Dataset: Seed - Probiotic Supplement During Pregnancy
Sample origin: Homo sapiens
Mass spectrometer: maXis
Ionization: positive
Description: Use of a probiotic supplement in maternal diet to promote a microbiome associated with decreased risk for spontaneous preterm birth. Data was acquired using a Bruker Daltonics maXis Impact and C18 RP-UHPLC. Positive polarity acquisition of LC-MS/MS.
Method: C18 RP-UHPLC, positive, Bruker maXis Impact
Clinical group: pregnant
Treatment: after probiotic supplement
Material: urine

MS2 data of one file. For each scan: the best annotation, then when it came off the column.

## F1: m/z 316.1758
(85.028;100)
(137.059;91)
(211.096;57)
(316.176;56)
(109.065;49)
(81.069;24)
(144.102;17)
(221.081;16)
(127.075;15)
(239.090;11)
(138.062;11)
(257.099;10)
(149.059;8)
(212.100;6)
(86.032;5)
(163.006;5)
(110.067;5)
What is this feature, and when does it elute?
CAR 8:2;O2, C15H25NO6, [M+H]+; acylcarnitine by its class-specific fragments. Retention time: 136 s.
Peaks: 81.069 C6H9+; 85.028 C4H5O2+; 109.065 C7H9O+; 127.075 C7H11O2+ (C8H15NO4 lost); 137.059 C8H9O2+ (C7H17NO4 lost); 144.102 C7H14NO2+ (C8H12O4 lost); 149.059 C9H9O2+ (C6H17NO4 lost); 211.096 C11H15O4+ (C4H11NO2 lost); 221.081 C12H13O4+ (C3H13NO2 lost); 239.090 C12H15O5+ (C3H11NO lost); 316.176 precursor

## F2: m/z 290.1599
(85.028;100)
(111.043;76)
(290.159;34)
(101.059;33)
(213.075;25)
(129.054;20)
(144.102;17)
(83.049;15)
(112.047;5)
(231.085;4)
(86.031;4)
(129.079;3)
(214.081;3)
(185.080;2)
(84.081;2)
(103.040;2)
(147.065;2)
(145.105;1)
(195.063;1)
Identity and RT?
C13H23NO6, seen as [M+H]+: CAR 6:1;O2. Belongs to acylcarnitine. Retention time: 35 s.
Peaks: 83.049 C5H7O+; 85.028 C4H5O2+; 101.059 C5H9O2+ (C8H15NO4 lost); 111.043 C6H7O2+ (C7H17NO4 lost); 129.054 C6H9O3+ (C7H15NO3 lost); 144.102 C7H14NO2+ (C6H10O4 lost); 213.075 C10H13O5+ (C3H11NO lost); 231.085 C10H15O6+ (C3H9N lost); 290.159 precursor

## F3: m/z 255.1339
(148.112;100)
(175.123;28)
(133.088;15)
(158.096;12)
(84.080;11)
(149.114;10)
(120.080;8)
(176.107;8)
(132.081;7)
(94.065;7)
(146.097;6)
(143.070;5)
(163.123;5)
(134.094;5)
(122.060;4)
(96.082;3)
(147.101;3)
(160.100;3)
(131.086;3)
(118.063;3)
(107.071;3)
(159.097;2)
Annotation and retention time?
C12H19N2O4+; most likely C12H18N2O4 as [M+H]+. No structure assigned. Retention time: 50 s.
Chance of each structure for C12H18N2O4 [M+H]+: pyrraline, NC(CCCCn1c(C=O)ccc1CO)C(=O)O 0.30; none of these 0.70
Peaks: 84.080 C5H10N+ (C7H9NO4 lost); 94.065 C6H8N+ (C6H11NO4 lost); 120.080 C8H10N+ (C4H9NO4 lost); 132.081 C9H10N+ (C3H9NO4 lost); 133.088 C9H11N+•; 143.070 C7H11O3+ (C5H8N2O lost); 146.097 C10H12N+ (C2H7NO4 lost); 148.112 C10H14N+ (C2H5NO4 lost); 158.096 C11H12N+ (CH7NO4 lost); 163.123 C10H15N2+ (C2H4O4 lost); 175.123 C11H15N2+ (CH4O4 lost); 176.107 C11H14NO+ (CH5NO3 lost)

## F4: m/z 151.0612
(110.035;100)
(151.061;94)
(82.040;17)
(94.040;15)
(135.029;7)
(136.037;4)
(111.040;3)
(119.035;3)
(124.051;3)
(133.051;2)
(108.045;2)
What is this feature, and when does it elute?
Composition C6H7N4O+; not identified further. Likely class: Imidazopyrimidines. Retention time: 28 s.
Peaks: 82.040 C3H4N3+ (C3H3NO lost); 94.040 C4H4N3+ (C2H3NO lost); 110.035 C4H4N3O+ (C2H3N lost); 135.029 C5H3N4O+ (CH4 lost); 151.061 precursor

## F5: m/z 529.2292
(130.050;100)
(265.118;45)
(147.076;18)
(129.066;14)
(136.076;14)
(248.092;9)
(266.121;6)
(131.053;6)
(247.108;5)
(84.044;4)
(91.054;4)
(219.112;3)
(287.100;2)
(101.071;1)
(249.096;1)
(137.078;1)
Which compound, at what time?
Composition C26H33N4O8+; not identified further. Likely class: Carboxylic acids and derivatives. Retention time: 124 s.
Chance of each structure for C13H16N2O4 [2M+H]+: Phenylacetylglutamine, NC(=O)CCC(NC(=O)Cc1ccccc1)C(=O)O 0.30; none of these 0.70
Peaks: 84.044 C4H6NO+; 91.054 C7H7+; 129.066 C5H9N2O2+; 130.050 C5H8NO3+; 136.076 C8H10NO+; 147.076 C5H11N2O3+; 247.108 C13H15N2O3+; 248.092 C13H14NO4+; 265.118 C13H17N2O4+

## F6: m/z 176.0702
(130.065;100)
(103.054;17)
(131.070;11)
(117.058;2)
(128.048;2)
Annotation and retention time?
C10H10NO2+; most likely C10H9NO2 as [M+H]+. No structure assigned. Likely class: Indoles and derivatives. Retention time: 175 s.
Chance of each structure for C10H9NO2 [M+H]+: Indole-3-acetic acid, O=C(O)Cc1c[nH]c2ccccc12 0.50; none of these 0.50
Peaks: 103.054 C8H7+ (C2H3NO2 lost); 130.065 C9H8N+ (CH2O2 lost)

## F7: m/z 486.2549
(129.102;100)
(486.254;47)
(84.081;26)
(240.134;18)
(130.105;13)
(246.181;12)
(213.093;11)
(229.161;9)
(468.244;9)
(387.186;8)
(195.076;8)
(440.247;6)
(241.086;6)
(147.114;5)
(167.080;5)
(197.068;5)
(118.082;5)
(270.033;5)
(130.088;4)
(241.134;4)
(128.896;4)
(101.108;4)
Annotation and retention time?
Composition C21H36N5O8+; not identified further. Retention time: 54 s.
Peaks: 84.081 C5H10N+; 129.102 C6H13N2O+; 195.076 C9H11N2O3+; 240.134 C11H18N3O3+; 241.086 C15H13O3+; 241.134 C15H17N2O+; 246.181 C11H24N3O3+; 387.186 C16H27N4O7+ (C5H9NO lost); 440.247 C20H34N5O6+ (CH2O2 lost); 468.244 C21H34N5O7+ (H2O lost); 486.254 precursor

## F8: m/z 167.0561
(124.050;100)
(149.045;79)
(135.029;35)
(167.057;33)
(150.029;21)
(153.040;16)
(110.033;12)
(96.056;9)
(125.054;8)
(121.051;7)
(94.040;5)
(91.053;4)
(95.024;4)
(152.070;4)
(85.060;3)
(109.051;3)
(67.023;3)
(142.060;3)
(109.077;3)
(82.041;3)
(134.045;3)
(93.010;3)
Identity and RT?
C6H7N4O2+; most likely C6H6N4O2 as [M+H]+. No structure assigned. Retention time: 26 s.
Chance of each structure for C6H6N4O2 [M+H]+: 7-methylxanthine, Cn1cnc2nc(O)nc(O)c21 0.12; Cn1c(O)nc(O)c2ncnc1-2 (in silico) 0.05; none of these 0.83
Peaks: 94.040 C4H4N3+ (C2H3NO2 lost); 96.056 C4H6N3+ (C2HNO2 lost); 121.051 C5H5N4+ (CH2O2 lost); 124.050 C5H6N3O+ (HNCO lost); 135.029 C5H3N4O+ (CH4O lost); 149.045 C6H5N4O+ (H2O lost); 150.029 C6H4N3O2+ (NH3 lost); 153.040 C5H5N4O2+ (CH2 lost); 167.057 precursor

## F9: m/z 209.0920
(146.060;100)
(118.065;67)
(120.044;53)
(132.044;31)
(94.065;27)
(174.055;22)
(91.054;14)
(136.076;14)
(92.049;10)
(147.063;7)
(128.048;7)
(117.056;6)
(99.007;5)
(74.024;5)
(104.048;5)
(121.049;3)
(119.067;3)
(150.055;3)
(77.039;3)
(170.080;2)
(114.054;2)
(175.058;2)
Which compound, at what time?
[M+H]+ of Kynurenine (C10H12N2O3); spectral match. Nc1ccccc1C(=O)CC(N)C(=O)O. Retention time: 32 s.
Peaks: 91.054 C7H7+ (C3H6N2O3 lost); 92.049 C6H6N+ (piece *c1ccccc1N); 94.065 C6H8N+ (piece *c1ccccc1N); 99.007 C4H3O3+ (C6H10N2 lost); 118.065 C8H8N+ (C2H5NO3 lost); 120.044 C7H6NO+ (piece *C(=O)c1ccccc1N); 132.044 C8H6NO+ (C2H7NO2 lost); 136.076 C8H10NO+ (piece *CC(=O)c1ccccc1N); 146.060 C9H8NO+ (CH5NO2 lost); 174.055 C10H8NO2+ (H2O + NH3 lost)

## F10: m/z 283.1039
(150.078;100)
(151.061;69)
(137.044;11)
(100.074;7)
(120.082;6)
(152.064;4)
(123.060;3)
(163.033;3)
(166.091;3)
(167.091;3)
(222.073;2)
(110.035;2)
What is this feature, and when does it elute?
C11H15N4O5+; most likely C11H14N4O5 as [M+H]+. No structure assigned. Retention time: 31 s.
Chance of each structure for C11H14N4O5 [M+H]+: 1-Methylinosine, Cn1cnc2c(ncn2C2OC(CO)C(O)C2O)c1=O 0.06; 6-O-methylinosine, COc1ncnc2c1ncn2C1OC(CO)C(O)C1O 0.05; none of these 0.89
Peaks: 137.044 C4H9O5+ (C7H6N4 lost); 150.078 C8H10N2O+•; 151.061 C6H7N4O+ (C5H8O4 lost)

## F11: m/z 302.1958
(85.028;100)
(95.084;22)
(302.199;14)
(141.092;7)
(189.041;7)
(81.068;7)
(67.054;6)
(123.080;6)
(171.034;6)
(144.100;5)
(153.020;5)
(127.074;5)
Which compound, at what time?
[M+H]+ of CAR 8:1;O, C15H27NO5 (rule-based lipid annotation). Retention time: 61 s.
Peaks: 67.054 C5H7+; 85.028 C4H5O2+; 95.084 C7H11+; 123.080 C8H11O+ (C7H17NO4 lost); 302.199 precursor

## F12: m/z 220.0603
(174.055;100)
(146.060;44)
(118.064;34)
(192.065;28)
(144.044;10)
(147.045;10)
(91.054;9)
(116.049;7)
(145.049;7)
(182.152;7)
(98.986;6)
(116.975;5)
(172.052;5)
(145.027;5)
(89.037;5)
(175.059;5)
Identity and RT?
C11H10NO4+; most likely C11H9NO4 as [M+H]+. No structure assigned. Retention time: 160 s.
Chance of each structure for C11H9NO4 [M+H]+: 4-hydroxy-8-methoxyquinoline-2-carboxylic acid, COc1cccc2c(O)cc(C(=O)O)nc12 0.40; 2-(8-hydroxy-4-oxo-1H-quinolin-2-yl)acetic acid, O=C(O)Cc1cc(=O)c2cccc(O)c2[nH]1 0.04; none of these 0.56
Peaks: 91.054 C7H7+ (C4H3NO4 lost); 116.049 C8H6N+ (C3H4O4 lost); 118.064 C8H8N+ (C3H2O4 lost); 144.044 C9H6NO+ (C2H4O3 lost); 145.027 C9H5O2+ (C2H5NO2 lost); 146.060 C9H8NO+ (C2H2O3 lost); 174.055 C10H8NO2+ (CH2O2 lost); 192.065 C10H10NO3+ (CO lost)

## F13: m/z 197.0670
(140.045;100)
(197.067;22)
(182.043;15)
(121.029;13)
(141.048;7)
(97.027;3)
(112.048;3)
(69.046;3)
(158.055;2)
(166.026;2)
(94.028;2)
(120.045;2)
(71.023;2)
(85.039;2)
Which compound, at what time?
C7H9N4O3+; most likely C7H8N4O3 as [M+H]+. No structure assigned. Likely class: Imidazopyrimidines. Retention time: 54 s.
Chance of each structure for C7H8N4O3 [M+H]+: 1,7-dimethyluric acid, Cn1c(=O)[nH]c2[nH]c(=O)n(C)c2c1=O 0.45; COc1nc2[nH]c(O)nc2c(=O)n1C (in silico) 0.05; 1,9-dimethyluric acid, Cn1c(=O)[nH]c2c([nH]c(=O)n2C)c1=O 0.04; none of these 0.46
Peaks: 140.045 C5H6N3O2+ (C2H3NO lost); 182.043 C6H6N4O3+•; 197.067 precursor

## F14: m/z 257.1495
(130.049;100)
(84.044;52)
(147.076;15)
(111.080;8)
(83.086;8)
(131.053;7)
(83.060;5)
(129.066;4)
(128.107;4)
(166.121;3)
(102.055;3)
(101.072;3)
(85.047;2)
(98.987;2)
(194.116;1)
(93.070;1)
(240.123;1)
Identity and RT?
C12H21N2O4+; most likely C12H20N2O4 as [M+H]+. No structure assigned. Likely class: Carboxylic acids and derivatives. Retention time: 182 s.
Chance of each structure for C12H20N2O4 [M+H]+: N(2)-[(2E)-3-methylhex-2-enoyl]-glutamine, CCCC(C)=CC(=O)NC(CCC(N)=O)C(=O)O 0.17; 5-amino-2-(hept-2-enoylamino)-5-oxopentanoic acid, CCCCC=CC(=O)NC(CCC(N)=O)C(=O)O (in silico) 0.06; none of these 0.77
Peaks: 83.060 C4H7N2+ (C8H14O4 lost); 83.086 C6H11+ (C6H10N2O4 lost); 84.044 C4H6NO+ (C8H15NO3 lost); 111.080 C7H11O+ (C5H10N2O3 lost); 129.066 C5H9N2O2+ (C7H12O2 lost); 130.049 C5H8NO3+ (C7H13NO lost); 147.076 C5H11N2O3+ (C7H10O lost)

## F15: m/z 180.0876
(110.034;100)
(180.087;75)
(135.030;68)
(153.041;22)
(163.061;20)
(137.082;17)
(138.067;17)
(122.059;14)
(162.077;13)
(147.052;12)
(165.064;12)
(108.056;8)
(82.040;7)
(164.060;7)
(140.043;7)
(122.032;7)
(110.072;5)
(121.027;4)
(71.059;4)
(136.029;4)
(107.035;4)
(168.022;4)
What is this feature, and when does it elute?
C7H10N5O+; most likely C7H9N5O as [M+H]+. No structure assigned. Likely class: Imidazopyrimidines. Retention time: 45 s.
Chance of each structure for C7H9N5O [M+H]+: CN(C)c1nc2nc[nH]c2c(=O)[nH]1 0.32; none of these 0.68
Peaks: 71.059 C3H7N2+ (C4H3N3O lost); 82.040 C3H4N3+ (C4H6N2O lost); 110.034 C4H4N3O+ (C3H6N2 lost); 135.030 C5H3N4O+ (C2H7N lost); 137.082 C6H9N4+ (HNCO lost); 162.077 C7H8N5+ (H2O lost); 163.061 C7H7N4O+ (NH3 lost); 165.064 C6H7N5O+•; 180.087 precursor

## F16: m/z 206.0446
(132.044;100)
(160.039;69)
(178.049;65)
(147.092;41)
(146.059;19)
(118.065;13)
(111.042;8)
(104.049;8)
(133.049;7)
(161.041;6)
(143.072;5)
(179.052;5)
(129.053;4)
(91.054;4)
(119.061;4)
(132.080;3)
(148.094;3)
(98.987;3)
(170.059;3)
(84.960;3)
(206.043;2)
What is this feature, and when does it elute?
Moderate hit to xanthurenic acid, O=C(O)c1cc(O)c2cccc(O)c2n1; C10H7NO4 as [M+H]+. The formula is firmer than the structure. Retention time: 67 s.
Peaks: 104.049 C7H6N+ (C3H2O4 lost); 132.044 C8H6NO+ (C2H2O3 lost); 160.039 C9H6NO2+ (CH2O2 lost); 178.049 C9H8NO3+ (CO lost); 206.043 precursor

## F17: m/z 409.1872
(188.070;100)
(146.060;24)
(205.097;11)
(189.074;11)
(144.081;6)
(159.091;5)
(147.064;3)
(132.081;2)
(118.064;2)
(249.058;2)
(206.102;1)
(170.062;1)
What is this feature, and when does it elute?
Composition C22H25N4O4+; not identified further. Likely class: Indoles and derivatives. Retention time: 60 s.
Chance of each structure for C11H12N2O2 [2M+H]+: Tryptophan, NC(Cc1c[nH]c2ccccc12)C(=O)O 0.30; none of these 0.70
Peaks: 144.081 C10H10N+; 146.060 C9H8NO+; 159.091 C10H11N2+; 188.070 C11H10NO2+; 205.097 C11H13N2O2+

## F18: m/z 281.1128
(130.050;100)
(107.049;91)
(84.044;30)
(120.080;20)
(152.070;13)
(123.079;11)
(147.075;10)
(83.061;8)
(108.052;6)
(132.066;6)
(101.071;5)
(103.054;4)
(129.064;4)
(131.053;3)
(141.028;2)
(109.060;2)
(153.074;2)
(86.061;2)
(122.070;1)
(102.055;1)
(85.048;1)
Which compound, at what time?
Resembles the [M+H]+ spectrum of a known compound (NC(=O)CCC(NC(=O)CCc1ccccc1)C(=O)O, m/z 279.1339); the precursor differs by +O -CH2. Likely C13H16N2O5, observed as [M+H]+. The link is tentative. Retention time: 40 s.
Peaks: 83.061 C4H7N2+ (C9H10O5 lost); 84.044 C4H6NO+ (C9H11NO4 lost); 101.071 C4H9N2O+ (C9H8O4 lost); 102.055 C4H8NO2+ (C9H9NO3 lost); 103.054 C8H7+ (C5H10N2O5 lost); 107.049 C7H7O+ (C6H10N2O4 lost); 130.050 C5H8NO3+ (C8H9NO2 lost); 152.070 C8H10NO2+ (C5H7NO3 lost)

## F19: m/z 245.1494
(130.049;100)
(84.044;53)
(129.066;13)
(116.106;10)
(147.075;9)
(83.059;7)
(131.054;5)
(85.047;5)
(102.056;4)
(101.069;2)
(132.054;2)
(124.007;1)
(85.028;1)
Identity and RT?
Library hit: O=C(N)CCC(NC(=O)CCCCC)C(=O)O; C11H20N2O4; [M+H]+. Retention time: 164 s.
Peaks: 84.044 C4H6NO+ (C7H15NO3 lost); 102.056 C4H8NO2+ (C7H13NO2 lost); 116.106 C6H14NO+ (piece *NC(=O)CCCCC); 129.066 C5H9N2O2+ (C6H12O2 lost); 130.049 C5H8NO3+ (piece *C(CCC(N)=O)C(=O)O)

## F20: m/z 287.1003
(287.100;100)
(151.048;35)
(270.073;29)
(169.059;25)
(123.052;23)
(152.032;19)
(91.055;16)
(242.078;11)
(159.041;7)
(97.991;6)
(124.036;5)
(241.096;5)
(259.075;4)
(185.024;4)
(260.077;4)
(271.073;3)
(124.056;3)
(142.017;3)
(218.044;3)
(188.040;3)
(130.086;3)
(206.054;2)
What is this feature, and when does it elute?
C13H16N2O4, seen as [M+Na]+; assigned to Phenylacetylglutamine, NC(=O)CCC(NC(=O)Cc1ccccc1)C(=O)O. Likely class: Carboxylic acids and derivatives. Retention time: 122 s.
Chance of each structure for C13H16N2O4 [M+Na]+: Phenylacetylglutamine, NC(=O)CCC(NC(=O)Cc1ccccc1)C(=O)O 0.95; none of these 0.05
Peaks: 91.055 C7H7+ benzyl/tropylium; 123.052 C4H8N2NaO+ (C9H8O3 lost); 124.036 C4H7NNaO2+ (C9H9NO2 lost); 130.086 C6H12NO2+ (C7H4NNaO2 lost); 151.048 C5H8N2NaO2+ (C8H8O2 lost); 152.032 C5H7NNaO3+ (C8H9NO lost); 169.059 C5H10N2NaO3+ (C8H6O lost); 218.044 C11H8NO4+ (C2H8NNa lost); 242.078 C12H13NNaO3+ (CH3NO lost); 260.077 C11H13N2NaO4+•; 270.073 C13H13NNaO4+ (NH3 lost); 287.100 precursor

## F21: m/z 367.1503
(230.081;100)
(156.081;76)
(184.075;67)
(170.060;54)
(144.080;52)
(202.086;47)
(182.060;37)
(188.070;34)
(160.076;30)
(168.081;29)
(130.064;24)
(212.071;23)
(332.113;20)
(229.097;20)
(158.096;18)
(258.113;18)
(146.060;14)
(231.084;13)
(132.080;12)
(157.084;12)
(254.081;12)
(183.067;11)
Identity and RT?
[M+H]+ of C17H22N2O7. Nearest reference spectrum 1-beta-D-Glucopyranosyl-L-tryptophan, NC(Cc1cn(C2OC(CO)C(O)C(O)C2O)c2ccccc12)C(=O)O; the fit is partial, so an isomer is as likely. (Nucleoside and nucleotide analogues). Retention time: 30 s.
Peaks: 130.064 C9H8N+; 132.080 C9H10N+; 144.080 C10H10N+; 146.060 C9H8NO+; 156.081 C11H10N+; 158.096 C11H12N+; 160.076 C10H10NO+; 168.081 C12H10N+ (C5H13NO7 lost); 170.060 C11H8NO+ (C6H15NO6 lost); 182.060 C12H8NO+ (C5H15NO6 lost); 184.075 C12H10NO+ (C5H13NO6 lost); 188.070 C11H10NO2+ (C6H13NO5 lost); 202.086 C12H12NO2+ (C5H11NO5 lost); 229.097 C13H13N2O2+ (C4H10O5 lost); 230.081 C13H12NO3+ (C4H11NO4 lost); 258.113 C15H16NO3+ (C2H7NO4 lost); 332.113 C17H18NO6+ (H2O + NH3 lost)

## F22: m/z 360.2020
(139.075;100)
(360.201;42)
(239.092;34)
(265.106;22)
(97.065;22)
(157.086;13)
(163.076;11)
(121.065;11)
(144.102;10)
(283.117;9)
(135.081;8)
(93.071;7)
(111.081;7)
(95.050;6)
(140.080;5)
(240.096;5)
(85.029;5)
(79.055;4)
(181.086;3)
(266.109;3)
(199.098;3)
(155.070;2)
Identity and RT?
Composition C17H30NO7+; not identified further. Likely class: Fatty Acyls. Retention time: 158 s.
Peaks: 79.055 C6H7+; 85.029 C4H5O2+; 93.071 C7H9+; 95.050 C6H7O+; 97.065 C6H9O+; 121.065 C8H9O+; 135.081 C9H11O+; 139.075 C8H11O2+; 144.102 C7H14NO2+; 157.086 C8H13O3+; 163.076 C10H11O2+ (C7H19NO5 lost); 265.106 C14H17O5+ (C3H13NO2 lost); 283.117 C14H19O6+ (C3H11NO lost); 360.201 precursor

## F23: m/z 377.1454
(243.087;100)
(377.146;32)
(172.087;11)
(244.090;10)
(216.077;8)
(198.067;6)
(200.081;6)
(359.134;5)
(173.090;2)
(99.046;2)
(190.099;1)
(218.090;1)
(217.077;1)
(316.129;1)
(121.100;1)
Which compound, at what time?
Riboflavin, C17H20N4O6, [M+H]+, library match (level 2). SMILES Cc1cc2nc3c(=O)[nH]c(=O)nc-3n(CC(O)C(O)C(O)CO)c2cc1C. Retention time: 169 s.
Peaks: 172.087 C10H10N3+; 200.081 C11H10N3O+ (C6H11NO5 lost); 243.087 C12H11N4O2+ (piece *n1c2nc(=O)[nH]c(=O)c-2nc2cc(C)c(C)cc21); 316.129 C16H18N3O4+ (CH3NO2 lost); 359.134 C17H19N4O5+ (H2O lost); 377.146 precursor

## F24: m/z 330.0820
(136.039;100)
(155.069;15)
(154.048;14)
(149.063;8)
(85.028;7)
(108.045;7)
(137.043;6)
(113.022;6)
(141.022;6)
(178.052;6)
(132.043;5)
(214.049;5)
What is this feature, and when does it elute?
C13H16NO9+; most likely C13H15NO9 as [M+H]+. No structure assigned. Likely class: Organooxygen compounds. Retention time: 56 s.
Peaks: 85.028 C4H5O2+; 108.045 C6H6NO+; 136.039 C7H6NO2+ (C6H10O7 lost); 155.069 C8H11O3+ (C5H5NO6 lost); 214.049 C12H8NO3+ (CH8O6 lost)
